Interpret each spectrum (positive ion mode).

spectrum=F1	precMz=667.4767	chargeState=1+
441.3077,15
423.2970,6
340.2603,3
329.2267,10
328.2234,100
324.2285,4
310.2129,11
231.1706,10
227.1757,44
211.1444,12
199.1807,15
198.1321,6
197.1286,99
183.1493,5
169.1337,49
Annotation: Likely formula C34H62N6O7 ([M+H]+, ion C34H63N6O7+). Confidence 0.99. RT 262 s.
Assigned peaks: 441.3077 C22H41N4O5+ | 423.2970 C22H39N4O4+ | 328.2234 C16H30N3O4+ | 324.2285 C17H30N3O3+ | 310.2129 C16H28N3O3+ | 231.1706 C11H23N2O3+ | 227.1757 C12H23N2O2+ | 211.1444 C11H19N2O2+ | 199.1807 C11H23N2O+ | 197.1286 C10H17N2O2+ | 183.1493 C10H19N2O+ | 169.1337 C9H17N2O+

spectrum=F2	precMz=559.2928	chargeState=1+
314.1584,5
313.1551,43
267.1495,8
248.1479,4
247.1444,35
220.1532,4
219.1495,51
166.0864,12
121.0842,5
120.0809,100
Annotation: Likely formula C32H38N4O5 ([M+H]+, ion C32H39N4O5+). Class: Polypeptides. Confidence 0.99. RT 258 s.
Assigned peaks: 313.1551 C18H21N2O3+ | 267.1495 C17H19N2O+ | 247.1444 C14H19N2O2+ | 219.1495 C13H19N2O+ | 166.0864 C9H12NO2+

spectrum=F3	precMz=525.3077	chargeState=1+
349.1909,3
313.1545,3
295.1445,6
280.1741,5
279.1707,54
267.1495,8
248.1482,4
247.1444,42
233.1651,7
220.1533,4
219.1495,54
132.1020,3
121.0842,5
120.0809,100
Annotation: Likely formula C29H40N4O5 ([M+H]+, ion C29H41N4O5+). Confidence 0.96. RT 250 s.
Chance of each structure for C29H40N4O5 [M+H]+: CC(C)CC(NC(=O)C(NC(=O)C(N)Cc1ccccc1)C(C)C)C(=O)NC(Cc1ccccc1)C(=O)O (in silico) 0.18 | CCC(C)C(NC(=O)C(NC(=O)C(N)Cc1ccccc1)C(C)C)C(=O)NC(Cc1ccccc1)C(=O)O (in silico) 0.05 | something else 0.77
Assigned peaks: 295.1445 C18H19N2O2+ | 279.1707 C15H23N2O3+ | 267.1495 C17H19N2O+ | 247.1444 C14H19N2O2+ | 233.1651 C14H21N2O+ | 219.1495 C13H19N2O+

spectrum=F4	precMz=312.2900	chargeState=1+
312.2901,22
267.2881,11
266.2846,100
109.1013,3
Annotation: Likely formula C19H37NO2 ([M+H]+, ion C19H38NO2+). Confidence 0.73. RT 424 s.
Chance of each structure for C19H37NO2 [M+H]+: CCCCCCCCC=CCCCCCCCC(N)C(=O)O (in silico) 0.14 | something else 0.86
Assigned peaks: 312.2901 C19H38NO2+ precursor | 266.2846 C18H36N+

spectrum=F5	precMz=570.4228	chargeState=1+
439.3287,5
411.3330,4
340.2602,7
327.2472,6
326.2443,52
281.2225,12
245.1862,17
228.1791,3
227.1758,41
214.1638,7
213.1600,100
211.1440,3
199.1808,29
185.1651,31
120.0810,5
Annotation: Likely formula C29H55N5O6 ([M+H]+, ion C29H56N5O6+). Confidence 0.99. RT 255 s.
Assigned peaks: 439.3287 C23H43N4O4+ | 411.3330 C22H43N4O3+ | 340.2602 C18H34N3O3+ | 326.2443 C17H32N3O3+ | 281.2225 C16H29N2O2+ | 245.1862 C12H25N2O3+ | 227.1758 C12H23N2O2+ | 213.1600 C11H21N2O2+ | 199.1808 C11H23N2O+ | 185.1651 C10H21N2O+

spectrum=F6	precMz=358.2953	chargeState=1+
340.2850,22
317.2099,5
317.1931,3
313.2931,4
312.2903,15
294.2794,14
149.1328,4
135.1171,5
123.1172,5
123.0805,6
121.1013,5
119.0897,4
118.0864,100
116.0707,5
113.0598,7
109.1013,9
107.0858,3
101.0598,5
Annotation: Ion formula C20H40NO4+; adduct and structure open. Class: Carboxylic acids and derivatives. Confidence 1.00. RT 455 s.
Assigned peaks: 340.2850 C20H38NO3+ | 312.2903 C19H38NO2+ | 294.2794 C19H36NO+ | 135.1171 C10H15+ | 123.1172 C9H15+ | 123.0805 C8H11O+ | 121.1013 C9H13+ | 118.0864 C5H12NO2+ | 116.0707 C5H10NO2+ | 113.0598 C6H9O2+ | 109.1013 C8H13+ | 101.0598 C5H9O2+

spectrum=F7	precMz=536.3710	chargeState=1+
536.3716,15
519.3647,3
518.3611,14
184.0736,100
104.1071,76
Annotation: Fragments are those of a lysophosphatidylcholine. Mass fits LPC 19:1, C27H54NO7P, as [M+H]+. RT 459 s.
Assigned peaks: 536.3716 C27H55NO7P+ precursor | 518.3611 C27H53NO6P+ | 184.0736 C5H15NO4P+ | 104.1071 C5H14NO+

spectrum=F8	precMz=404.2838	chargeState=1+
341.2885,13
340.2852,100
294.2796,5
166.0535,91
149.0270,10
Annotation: Likely formula C21H41NO4S ([M+H]+, ion C21H42NO4S+). Class: Carboxylic acids and derivatives. Confidence 0.99. RT 457 s.
Chance of each structure for C21H41NO4S [M+H]+: 2-(hexadecanoylamino)-4-methylsulfinylbutanoic acid, CCCCCCCCCCCCCCCC(=O)NC(CCS(C)=O)C(=O)O (in silico) 0.14 | something else 0.86
Assigned peaks: 340.2852 C20H38NO3+ | 294.2796 C19H36NO+ | 166.0535 C5H12NO3S+ | 149.0270 C5H9O3S+

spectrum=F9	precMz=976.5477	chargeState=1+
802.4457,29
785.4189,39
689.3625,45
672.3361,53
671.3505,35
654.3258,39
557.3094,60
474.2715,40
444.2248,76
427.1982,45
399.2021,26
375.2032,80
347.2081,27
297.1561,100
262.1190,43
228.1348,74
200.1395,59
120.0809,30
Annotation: Unknown. RT 254 s.

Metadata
Sample origin: Rhodococcus sp. OK270
MS platform: Q Exactive
Sample: material: culture supernatant; extract: methanol-water (1:1); strain: Rhodococcus sp. OK270; method: C18 reverse phase, positive mode, Q Exactive; medium: R2A
Title: Populus trees 153 microbial isolates
Repository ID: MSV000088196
